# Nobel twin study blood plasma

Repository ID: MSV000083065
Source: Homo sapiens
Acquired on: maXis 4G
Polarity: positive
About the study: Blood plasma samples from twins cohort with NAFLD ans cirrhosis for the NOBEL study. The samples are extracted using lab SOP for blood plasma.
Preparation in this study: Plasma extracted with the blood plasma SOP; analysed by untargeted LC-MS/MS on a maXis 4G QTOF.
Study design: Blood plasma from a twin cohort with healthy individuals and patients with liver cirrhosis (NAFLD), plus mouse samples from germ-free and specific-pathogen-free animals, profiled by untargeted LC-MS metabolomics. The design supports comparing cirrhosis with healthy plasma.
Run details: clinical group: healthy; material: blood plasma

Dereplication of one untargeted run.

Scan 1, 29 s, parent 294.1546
- 86.0959:22.7 [C5H12N+]
- 87.0552:11.6
- 96.0446:11.0 [C5H6NO+]
- 112.0753:12.8 [C6H10NO+]
- 119.0890:17.7
- 128.1098:24.7
- 161.0655:13.7
- 166.0900:12.8
- 174.1127:14.8 [C8H16NO3+]
- 176.0682:60.2
- 177.0743:16.9
- 177.1315:14.2
- 189.1617:11.9
- 203.0540:17.4
- 230.1365:65.4
- 248.1463:12.2
- 258.1320:61.3 [C12H20NO5+ loss of 2 H2O]
- 276.1439:100.0 [C12H22NO6+ loss of H2O]
Annotation?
Ion formula C12H24NO7+; adduct and structure open. Estimated probability 0.95.

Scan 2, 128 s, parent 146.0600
- 91.0539:3.5 [C7H7+ loss of C2HNO]
- 117.0578:2.5
- 118.0647:48.5 [C8H8N+ loss of CO]
- 146.0604:100.0 [precursor]
What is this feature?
Ion formula C9H8NO+; adduct and structure open. Estimated probability 1.00.

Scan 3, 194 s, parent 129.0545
- 78.9973:4.7
- 101.0595:100.0 [C5H9O2+ loss of CO]
- 122.9517:4.4
- 127.0354:6.2
What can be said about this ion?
Ion formula C6H9O3+; adduct and structure open. Estimated probability 1.00.
